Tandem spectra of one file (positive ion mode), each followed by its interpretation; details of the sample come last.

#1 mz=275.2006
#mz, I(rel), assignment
55.0551, 12, C4H7+
67.0550, 20, C5H7+
79.0549, 23, C6H7+
81.0705, 29, C6H9+
91.0548, 39, C7H7+
93.0704, 22, C7H9+
95.0860, 16, C7H11+
105.0703, 51, C8H9+
107.0859, 17, C8H11+
117.0701, 11, C9H9+
119.0858, 34, C9H11+
121.1013, 11, C9H13+
131.0856, 15, C10H11+
133.1013, 33, C10H13+
145.1011, 15, C11H13+
147.1168, 17, C11H15+
159.1169, 12, C12H15+
275.2004, 100, C18H27O2+ (precursor)
-> The ion is C18H27O2+. Likely class: Fatty Acyls. Estimated probability 1.00. CE 27.5.

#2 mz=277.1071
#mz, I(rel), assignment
69.1007, 18, 
81.0342, 19, C5H5O+
115.0546, 35, C9H7+
117.0701, 22, C9H9+
128.0621, 21, C10H8+•
129.0699, 18, C10H9+
145.0650, 40, C10H9O+
157.0648, 20, C11H9O+
173.0600, 65, C11H9O2+
175.0754, 18, C11H11O2+
177.0548, 60, C10H9O3+
185.0597, 18, C12H9O2+ (C3H8O3 lost)
187.0755, 24, C12H11O2+ (C3H6O3 lost)
202.0627, 34, C12H10O3+•
203.0703, 58, C12H11O3+ (C3H6O2 lost)
217.0860, 100, C13H13O3+ (C2H4O2 lost)
218.0929, 18, 
277.1078, 98, C15H17O5+ (precursor)
-> The ion is C15H17O5+. Estimated probability 0.99. CE 27.5.

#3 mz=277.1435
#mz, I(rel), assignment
55.0551, 10, C4H7+
57.0708, 16, 
79.0550, 4, C6H7+
81.0705, 4, C6H9+
93.0704, 5, C7H9+
121.0288, 5, C7H5O2+
149.0234, 100, C8H5O3+
175.0754, 7, 
203.0704, 7, 
-> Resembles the [M+H]+ spectrum of Dibutyl phthalate (CCCCOC(=O)c1ccccc1C(=O)OCCCC, m/z 279.1591); the precursor differs by -H2. (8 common, 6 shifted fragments) So [M+H]+ of C16H20O4. The link is tentative. CE 27.5.

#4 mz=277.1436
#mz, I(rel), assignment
55.0551, 19, C4H7+
67.0551, 9, C5H7+
69.0707, 4, C5H9+
79.0549, 9, C6H7+
81.0706, 11, C6H9+
91.0548, 6, C7H7+
93.0705, 14, C7H9+
95.0861, 8, C7H11+
105.0702, 6, C8H9+
107.0860, 7, C8H11+
119.0859, 4, C9H11+
121.0288, 5, C7H5O2+
121.1014, 7, C9H13+
135.1171, 6, C10H15+
149.0234, 100, C8H5O3+
-> Likely formula C16H20O4 ([M+H]+, ion C16H21O4+). Likely class: Benzene and substituted derivatives. Estimated probability 0.82. CE 27.5.

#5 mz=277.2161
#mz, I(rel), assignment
55.0550, 18, C4H7+
67.0550, 42, C5H7+
69.0706, 18, C5H9+
71.0863, 24, C5H11+
79.0549, 70, C6H7+
81.0705, 66, C6H9+
91.0548, 37, C7H7+
93.0704, 100, C7H9+
95.0860, 38, C7H11+
99.0809, 14, C6H11O+
105.0703, 20, C8H9+
107.0859, 61, C8H11+
109.1016, 13, C8H13+
121.1014, 46, C9H13+
135.1169, 49, C10H15+
149.1325, 16, C11H17+
179.1430, 27, C12H19O+ (C6H10O lost)
277.2163, 86, C18H29O2+ (precursor)
-> The ion is C18H29O2+. Estimated probability 1.00. CE 27.5.

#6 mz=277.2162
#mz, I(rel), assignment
55.0551, 15, C4H7+
67.0550, 54, C5H7+
69.0707, 16, C5H9+
79.0549, 47, C6H7+
81.0705, 46, C6H9+
91.0548, 22, C7H7+
93.0704, 54, C7H9+
95.0861, 25, C7H11+
105.0703, 16, C8H9+
107.0859, 34, C8H11+
109.1015, 20, C8H13+
119.0857, 14, C9H11+
121.1014, 21, C9H13+
135.1168, 32, C10H15+
149.1326, 14, C11H17+
193.0855, 15, 
235.1330, 24, 
277.2162, 100, C18H29O2+ (precursor)
-> The ion is C18H29O2+. Estimated probability 1.00. CE 27.5.

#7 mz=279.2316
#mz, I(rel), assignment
55.0551, 24, C4H7+
67.0550, 88, C5H7+
69.0706, 32, C5H9+
79.0549, 33, C6H7+
81.0705, 100, C6H9+
83.0862, 13, C6H11+
91.0547, 12, C7H7+
93.0704, 36, C7H9+
95.0860, 85, C7H11+
105.0702, 11, C8H9+
107.0859, 24, C8H11+
109.1015, 41, C8H13+
121.1013, 21, C9H13+
123.1169, 17, C9H15+
135.1168, 15, C10H15+
243.2107, 10, C18H27+ (2 H2O lost)
261.2211, 26, C18H29O+ (H2O lost)
279.2316, 68, C18H31O2+ (precursor)
-> The ion is C18H31O2+. Likely class: Fatty Acyls. Estimated probability 1.00. CE 27.5.

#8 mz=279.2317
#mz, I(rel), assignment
55.0550, 23, C4H7+
67.0550, 83, C5H7+
69.0706, 25, C5H9+
79.0549, 30, C6H7+
81.0705, 100, C6H9+
83.0861, 15, C6H11+
91.0548, 13, C7H7+
93.0704, 33, C7H9+
95.0860, 84, C7H11+
105.0702, 11, C8H9+
107.0859, 20, C8H11+
109.1015, 38, C8H13+
121.1013, 20, C9H13+
123.1170, 18, C9H15+
135.1169, 16, C10H15+
243.2108, 10, C18H27+ (2 H2O lost)
261.2212, 22, C18H29O+ (H2O lost)
279.2316, 56, C18H31O2+ (precursor)
-> The ion is C18H31O2+. Likely class: Fatty Acyls. Estimated probability 1.00. CE 27.5.

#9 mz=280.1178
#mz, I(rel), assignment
91.0547, 8, C7H7+
119.0493, 23, C8H7O+
147.0439, 100, C9H7O2+
-> The ion is C14H18NO5+. Likely class: Cinnamic acids and derivatives. Estimated probability 1.00. CE 27.5.

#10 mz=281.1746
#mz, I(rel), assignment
55.0550, 15, C4H7+
57.0343, 24, C3H5O+
67.0550, 22, C5H7+
79.0548, 14, C6H7+
81.0705, 11, C6H9+
83.0860, 9, C6H11+
85.0654, 26, C5H9O+
91.0547, 9, C7H7+
93.0704, 16, C7H9+
95.0496, 30, C6H7O+
95.0860, 13, C7H11+
105.0703, 8, C8H9+
107.0857, 8, C8H11+
113.0600, 100, C6H9O2+
139.0753, 50, C8H11O2+
151.0754, 8, C9H11O2+
245.1533, 13, C16H21O2+ (2 H2O lost)
263.1638, 11, C16H23O3+ (H2O lost)
-> The ion is C16H25O4+. Estimated probability 0.99. CE 27.5.

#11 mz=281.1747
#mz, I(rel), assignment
55.0550, 10, C4H7+
57.0344, 22, C3H5O+
67.0550, 20, C5H7+
69.0706, 20, C5H9+
79.0548, 23, C6H7+
81.0705, 14, C6H9+
85.0654, 24, C5H9O+
91.0546, 8, C7H7+
93.0704, 14, C7H9+
95.0497, 29, C6H7O+
95.0861, 9, C7H11+
97.0652, 10, C6H9O+
113.0600, 98, C6H9O2+
119.0857, 7, C9H11+
121.1015, 14, C9H13+
125.0598, 100, C7H9O2+
245.1537, 8, C16H21O2+ (2 H2O lost)
263.1630, 8, 
-> The ion is C16H25O4+. Estimated probability 0.98. CE 27.5.
Chance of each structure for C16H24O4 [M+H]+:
  0.04 prop-2-enyl (E)-7-hex-5-enoyloxyhept-5-enoate, C=CCCCC(=O)OCC=CCCCC(=O)OCC=C
  0.03 CC1CCCC=CC2CC(O)CC2C(O)C=CC(=O)O1
  0.93 none of these

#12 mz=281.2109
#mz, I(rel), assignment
55.0551, 89, C4H7+
67.0550, 74, C5H7+
69.0707, 62, C5H9+
79.0549, 60, C6H7+
81.0705, 89, C6H9+
83.0861, 33, C6H11+
93.0704, 67, C7H9+
95.0860, 70, C7H11+
97.1017, 65, C7H13+
107.0859, 43, C8H11+
109.1015, 33, C8H13+
121.1014, 52, C9H13+
123.0805, 35, C8H11O+
125.0962, 69, C8H13O+
139.1118, 30, C9H15O+
189.1122, 25, 
263.2007, 64, C17H27O2+ (H2O lost)
281.2111, 100, C17H29O3+ (precursor)
-> The ion is C17H29O3+. Estimated probability 1.00. CE 27.5.

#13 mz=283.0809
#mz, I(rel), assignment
69.0343, 5, C4H5O+
81.0341, 10, C5H5O+
85.0290, 5, C4H5O2+
95.0497, 5, 
109.0288, 5, C6H5O2+
121.0286, 100, C7H5O2+
139.0389, 8, C7H7O3+
265.0704, 6, C13H13O6+ (H2O lost)
-> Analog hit: Glucopyranose, 1-O-[(2E)-3-(2-hydroxyphenyl)-1-oxo-2-propen-1-yl]- | O=C(C=Cc1ccccc1O)OC1OC(CO)C(O)C(O)C1O | [M+H-H2O]+ | delta -26.0157 | -C2H2. 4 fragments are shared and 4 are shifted. Ion formula C13H15O7+. The formula is firmer than the structure. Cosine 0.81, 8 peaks. CE 27.5.

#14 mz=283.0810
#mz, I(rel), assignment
121.0286, 100, C7H5O2+
-> The ion is C13H15O7+. Estimated probability 1.00. CE 27.5.

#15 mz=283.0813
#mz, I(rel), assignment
69.0343, 5, C4H5O+
81.0342, 7, C5H5O+
95.0497, 5, 
121.0287, 100, C7H5O2+
139.0390, 8, C7H7O3+
-> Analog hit: Glucopyranose, 1-O-[(2E)-3-(2-hydroxyphenyl)-1-oxo-2-propen-1-yl]- | O=C(C=Cc1ccccc1O)OC1OC(CO)C(O)C(O)C1O | [M+H-H2O]+ | delta -26.0157 | -C2H2. (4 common, 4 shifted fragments) Ion formula C13H15O7+. The link is tentative. CE 27.5.

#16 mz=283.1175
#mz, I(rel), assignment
55.0187, 26, C3H3O+
69.0343, 8, C4H5O+
81.0342, 12, C5H5O+
91.0548, 12, C7H7+
103.0545, 12, C8H7+
121.0286, 100, C7H5O2+
121.0650, 14, C8H9O+
131.0493, 8, C9H7O+
139.0390, 9, C7H7O3+
145.0285, 11, C9H5O2+
149.0598, 14, C9H9O2+
151.0390, 8, C8H7O3+
166.0625, 11, C9H10O3+•
177.0547, 39, C10H9O3+
181.0496, 8, C9H9O4+
191.0703, 24, C11H11O3+ (C3H8O3 lost)
194.0573, 13, C10H10O4+•
209.0808, 73, C11H13O4+ (C3H6O2 lost)
-> Likely formula C14H18O6 ([M+H]+, ion C14H19O6+). Estimated probability 0.84. CE 27.5.
Chance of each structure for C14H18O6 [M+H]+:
  0.12 COc1cc(C=CC=O)cc(OC)c1OC(CO)CO (in silico)
  0.88 none of these

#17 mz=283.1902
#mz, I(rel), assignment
55.0551, 36, C4H7+
67.0550, 74, C5H7+
69.0706, 39, C5H9+
79.0549, 23, C6H7+
81.0705, 70, C6H9+
83.0862, 34, C6H11+
91.0548, 12, C7H7+
93.0704, 28, C7H9+
95.0860, 100, C7H11+
97.0653, 13, C6H9O+
97.1017, 21, C7H13+
107.0860, 14, C8H11+
109.1015, 33, C8H13+
111.0808, 16, C7H11O+
125.0959, 15, C8H13O+
127.0758, 14, C7H11O2+
159.1016, 14, C8H15O3+
265.1809, 11, C16H25O3+ (H2O lost)
-> The ion is C16H27O4+. Estimated probability 0.99. CE 27.5.

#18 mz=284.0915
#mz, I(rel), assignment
91.0548, 1, C7H7+
196.0757, 2, C13H10NO+ (C3H4O3 lost)
212.0704, 6, C13H10NO2+ (C3H4O2 lost)
213.0781, 6, C13H11NO2+•
223.0626, 2, 
224.0703, 4, C14H10NO2+ (C2H4O2 lost)
226.0496, 28, C13H8NO3+ (C3H6O lost)
239.0934, 2, 
240.0652, 11, C14H10NO3+ (C2H4O lost)
241.0730, 10, C14H11NO3+•
252.0650, 4, C15H10NO3+ (CH4O lost)
254.0810, 8, C15H12NO3+ (CH2O lost)
255.0888, 8, C15H13NO3+•
256.0971, 1, C15H14NO3+ (CO lost)
266.0812, 3, C16H12NO3+ (H2O lost)
267.0890, 4, C16H13NO3+•
269.0679, 2, 
284.0914, 100, C16H14NO4+ (precursor)
-> Likely formula C16H13NO4 ([M+H]+, ion C16H14NO4+). Estimated probability 0.85. CE 27.5.

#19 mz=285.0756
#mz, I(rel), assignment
79.0549, 6, C6H7+
81.0341, 5, C5H5O+
85.0290, 4, C4H5O2+
91.0547, 6, C7H7+
105.0703, 11, C8H9+
115.0545, 9, C9H7+
119.0494, 5, C8H7O+
133.0649, 5, C9H9O+
137.0597, 15, C8H9O2+
151.0391, 7, C8H7O3+
161.0597, 27, C10H9O2+
167.0340, 9, C8H7O4+
179.0853, 4, C14H11+
193.1221, 4, 
235.0751, 8, 
253.0860, 5, 
267.1013, 8, 
285.0760, 100, C16H13O5+ (precursor)
-> Likely formula C16H12O5 ([M+H]+, ion C16H13O5+). Estimated probability 0.98. CE 27.5.

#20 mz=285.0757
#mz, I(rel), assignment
79.0549, 2, C6H7+
81.0341, 2, C5H5O+
85.0290, 2, C4H5O2+
91.0548, 3, C7H7+
105.0702, 2, C8H9+
115.0545, 2, C9H7+
119.0494, 4, C8H7O+
121.0286, 2, C7H5O2+
137.0597, 3, C8H9O2+
161.0598, 5, C10H9O2+
165.0184, 2, C8H5O4+
167.0339, 9, C8H7O4+
193.1225, 2, 
235.0755, 1, 
257.0810, 1, C15H13O4+ (CO lost)
267.1015, 2, 
283.0599, 3, 
285.0756, 100, C16H13O5+ (precursor)
-> Likely formula C16H12O5 ([M+H]+, ion C16H13O5+). Estimated probability 0.96. CE 27.5.

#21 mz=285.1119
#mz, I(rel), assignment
69.0343, 10, C4H5O+
85.0291, 53, C4H5O2+
97.0290, 13, C5H5O2+
103.0547, 100, C8H7+
105.0704, 12, C8H9+
107.0495, 9, C7H7O+
115.0546, 9, C9H7+
127.0391, 11, C6H7O3+
131.0493, 70, C9H7O+
137.0597, 18, C8H9O2+
145.0496, 12, C6H9O4+
149.0598, 23, C9H9O2+
161.0598, 19, C10H9O2+
163.0754, 27, C10H11O2+
164.0834, 12, C10H12O2+•
227.0702, 16, C14H11O3+ (C3H6O lost)
267.1017, 9, C17H15O3+ (H2O lost)
285.1120, 37, C17H17O4+ (precursor)
-> Level 4: C17H17O4+. CE 27.5.

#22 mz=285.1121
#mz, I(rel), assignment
79.0549, 18, C6H7+
91.0548, 11, C7H7+
103.0547, 10, C8H7+
105.0704, 41, C8H9+
115.0546, 34, C9H7+
133.0650, 19, C9H9O+
137.0598, 55, C8H9O2+
151.0391, 28, C8H7O3+
161.0598, 100, C10H9O2+
179.0857, 15, C14H11+
207.0806, 15, C15H11O+ (C2H6O3 lost)
224.0831, 13, C15H12O2+•
225.0911, 12, C15H13O2+ (C2H4O2 lost)
235.0753, 27, C16H11O2+ (CH6O2 lost)
239.1068, 14, C16H15O2+ (CH2O2 lost)
253.0859, 14, C16H13O3+ (CH4O lost)
267.1016, 34, C17H15O3+ (H2O lost)
285.1119, 63, C17H17O4+ (precursor)
-> The ion is C17H17O4+. Estimated probability 1.00. CE 27.5.

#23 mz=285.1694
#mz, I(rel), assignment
57.0344, 32, C3H5O+
67.0550, 27, C5H7+
79.0549, 36, C6H7+
81.0341, 100, C5H5O+
81.0705, 35, C6H9+
83.0861, 34, C6H11+
85.0290, 55, C4H5O2+
91.0547, 37, C7H7+
95.0496, 37, C6H7O+
105.0702, 40, C8H9+
115.0545, 20, C9H7+
137.0597, 28, C8H9O2+
147.1168, 21, C11H15+
161.0597, 49, 
175.1118, 22, C12H15O+
193.1223, 72, C12H17O2+ (C3H8O3 lost)
211.1327, 39, C12H19O3+ (C3H6O2 lost)
285.1688, 32, C15H25O5+ (precursor)
-> Likely formula C15H24O5 ([M+H]+, ion C15H25O5+). Likely class: Fatty Acyls. Estimated probability 0.71. CE 27.5.
Chance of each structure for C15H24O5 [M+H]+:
  0.11 O=C(CCCCCCCc1ccco1)OCC(O)CO (in silico)
  0.10 CCC=CCC1C(=O)CCC1CC(=O)OCC(O)CO
  0.79 none of these

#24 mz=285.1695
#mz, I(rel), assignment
57.0344, 21, C3H5O+
67.0550, 19, C5H7+
79.0549, 22, C6H7+
81.0341, 44, C5H5O+
81.0705, 22, C6H9+
85.0290, 58, C4H5O2+
91.0548, 24, C7H7+
95.0496, 21, C6H7O+
103.0547, 100, C8H7+
105.0703, 24, C8H9+
131.0492, 73, C9H7O+
137.0597, 20, C8H9O2+
149.0598, 17, C9H9O2+
161.0596, 22, 
163.0754, 24, 
193.1223, 35, C12H17O2+ (C3H8O3 lost)
211.1329, 23, C12H19O3+ (C3H6O2 lost)
285.1688, 21, C15H25O5+ (precursor)
-> The ion is C15H25O5+. Estimated probability 1.00. CE 27.5.
Chance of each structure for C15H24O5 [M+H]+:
  0.11 O=C(CCCCCCCc1ccco1)OCC(O)CO (in silico)
  0.10 CCC=CCC1C(=O)CCC1CC(=O)OCC(O)CO
  0.79 none of these

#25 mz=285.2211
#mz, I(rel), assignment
145.1012, 5, C11H13+
147.1168, 100, C11H15+
285.2208, 16, C20H29O+ (precursor)
-> The ion is C20H29O+. Estimated probability 0.99. CE 27.5.

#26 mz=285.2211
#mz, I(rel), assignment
145.1012, 5, C11H13+
147.1168, 100, C11H15+
285.2208, 16, C20H29O+ (precursor)
-> The ion is C20H29O+. Estimated probability 0.99. CE 27.5.

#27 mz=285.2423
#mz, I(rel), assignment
55.0551, 64, C4H7+
67.0550, 66, C5H7+
69.0706, 98, C5H9+
79.0550, 23, C6H7+
81.0705, 94, C6H9+
83.0862, 60, C6H11+
93.0704, 36, C7H9+
95.0860, 100, C7H11+
97.1016, 51, C7H13+
105.0704, 25, C8H9+
107.0859, 30, C8H11+
109.1015, 39, C8H13+
119.0859, 23, C9H11+
121.1012, 39, C9H13+
133.1012, 27, C10H13+
135.1168, 40, C10H15+
217.1951, 46, C16H25+ (CH8O3 lost)
235.2050, 30, C16H27O+ (CH6O2 lost)
-> The ion is C17H33O3+. Estimated probability 1.00. CE 27.5.

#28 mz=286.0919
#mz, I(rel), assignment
106.0291, 13, C6H4NO+
124.0394, 100, C6H6NO2+
250.0710, 4, C12H12NO5+ (2 H2O lost)
286.0920, 29, C12H16NO7+ (precursor)
-> The ion is C12H16NO7+. Likely class: Pyridines and derivatives. Estimated probability 1.00. CE 27.5.
Chance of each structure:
  0.25 Buchananine, O=C(OCC1OC(O)C(O)C(O)C1O)c1cccnc1 as [M+H]+
  0.06 O=CC(O)C(O)C(O)C(O)COC(=O)c1ccncc1 as [M+H]+
  0.05 O=CC(O)C(O)C(O)C(O)COC(=O)c1cccnc1 as [M+H]+
  0.03 N-Glucosylnicotinate, O=C(O)c1ccc[n+](C2OC(CO)C(O)C(O)C2O)c1 as [M]+
  0.61 none of these

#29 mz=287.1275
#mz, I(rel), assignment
121.0650, 18, C8H9O+
135.0804, 18, C9H11O+
137.0597, 42, C8H9O2+
149.0597, 29, C9H9O2+
151.0754, 24, C9H11O2+
152.0619, 25, C12H8+•
163.0753, 43, C10H11O2+
165.0698, 15, C13H9+
166.0778, 18, C13H10+•
167.0855, 74, C13H11+
195.0804, 91, C14H11O+ (C3H8O3 lost)
197.0595, 17, C13H9O2+ (C4H10O2 lost)
209.0962, 10, C15H13O+ (C2H6O3 lost)
212.0832, 17, C14H12O2+•
223.0753, 31, C15H11O2+ (C2H8O2 lost)
227.1065, 100, C15H15O2+ (C2H4O2 lost)
255.1014, 79, C16H15O3+ (CH4O lost)
287.1273, 50, C17H19O4+ (precursor)
-> The ion is C17H19O4+. Likely class: Stilbenes. Estimated probability 1.00. CE 27.5.

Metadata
Organism listed for the study: Callistemon rigidus
MS platform: Q Exactive
Dataset: Reference metabolome of Callistemon rigidus, several tissues, redundant spectra removed
